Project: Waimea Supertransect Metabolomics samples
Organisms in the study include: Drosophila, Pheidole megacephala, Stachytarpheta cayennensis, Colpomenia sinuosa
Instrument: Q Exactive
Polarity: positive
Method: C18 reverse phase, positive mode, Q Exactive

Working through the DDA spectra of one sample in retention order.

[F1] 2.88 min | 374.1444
peak_list = [(339.1447, 140), (339.1075, 386, "C16H19O8+ loss of H2O + NH3"), (321.1337, 184), (321.0965, 225, "C16H17O7+ loss of 2 H2O + NH3"), (311.1129, 144, "C15H19O7+ loss of CH5NO2"), (293.1389, 100), (293.1025, 218, "C15H17O6+ loss of CH7NO3"), (275.0917, 158, "C15H15O5+ loss of CH9NO4"), (247.0970, 135, "C14H15O4+ loss of C2H9NO5"), (219.1235, 104, "C10H19O5+ loss of C6H5NO4"), (131.0705, 217, "C6H11O3+"), (113.0600, 115, "C6H9O2+"), (89.0604, 103, "C4H9O2+"), (87.0446, 999, "C4H7O2+")]
-> Likely formula C16H20O9 ([M+NH4]+, ion C16H24NO9+).

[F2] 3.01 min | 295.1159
peak_list = [(295.1189, 999, "C15H19O6+ (precursor)"), (278.1751, 618), (277.1087, 523, "C15H17O5+ loss of H2O"), (259.0954, 278), (253.1067, 580, "C13H17O5+ loss of C2H2O"), (249.1105, 342), (235.0949, 308), (232.1697, 519), (231.1010, 533, "C14H15O3+ loss of CH2O2 + H2O"), (217.0848, 278), (207.1015, 655, "C12H15O3+ loss of C3H4O3"), (203.1067, 354, "C13H15O2+ loss of C2H4O4"), (189.0908, 411, "C12H13O2+ loss of C3H6O4"), (175.0754, 252, "C11H11O2+ loss of C4H8O4")]
-> Likely formula C15H18O6 ([M+H]+, ion C15H19O6+).

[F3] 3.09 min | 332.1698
peak_list = [(297.1335, 999, "C15H21O6+ loss of H2O + NH3"), (297.0971, 563), (279.1230, 741, "C15H19O5+ loss of 2 H2O + NH3"), (261.1125, 406, "C15H17O4+ loss of H9NO3"), (251.1284, 300, "C14H19O4+ loss of CH7NO3"), (239.0915, 457, "C12H15O5+ loss of C3H11NO2"), (237.1121, 318, "C13H17O4+ loss of C2H9NO3"), (233.1171, 379, "C14H17O3+ loss of CH9NO4"), (219.1015, 574, "C13H15O3+ loss of C2H11NO4"), (209.1169, 279, "C12H17O3+ loss of C3H9NO4"), (201.0909, 382, "C13H13O2+ loss of C2H13NO5"), (191.1068, 468, "C12H15O2+ loss of C3H11NO5"), (177.0908, 336, "C11H13O2+ loss of C4H13NO5"), (107.0859, 362, "C8H11+")]
-> Likely formula C15H22O7 ([M+NH4]+, ion C15H26NO7+).

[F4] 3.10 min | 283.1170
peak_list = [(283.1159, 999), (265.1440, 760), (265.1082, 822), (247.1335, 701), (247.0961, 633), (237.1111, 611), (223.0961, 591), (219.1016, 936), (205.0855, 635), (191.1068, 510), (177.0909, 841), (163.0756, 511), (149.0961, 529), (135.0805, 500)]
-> No annotation.

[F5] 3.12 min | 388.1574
peak_list = [(353.1612, 438), (353.1240, 999, "C17H21O8+ loss of H2O + NH3"), (353.0863, 318), (335.1502, 490), (335.1135, 831, "C17H19O7+ loss of 2 H2O + NH3"), (325.1293, 466, "C16H21O7+ loss of CH5NO2"), (317.1400, 323), (317.1031, 343, "C17H17O6+ loss of H9NO3"), (307.1188, 813, "C16H19O6+ loss of CH7NO3"), (289.1085, 591, "C16H17O5+ loss of CH9NO4"), (275.0925, 353, "C15H15O5+ loss of C2H11NO4"), (261.1135, 357, "C15H17O4+ loss of C2H9NO5"), (247.0965, 352, "C14H15O4+ loss of C3H11NO5"), (245.1170, 358, "C15H17O3+ loss of C2H9NO6")]
-> Likely formula C17H22O9 ([M+NH4]+, ion C17H26NO9+).
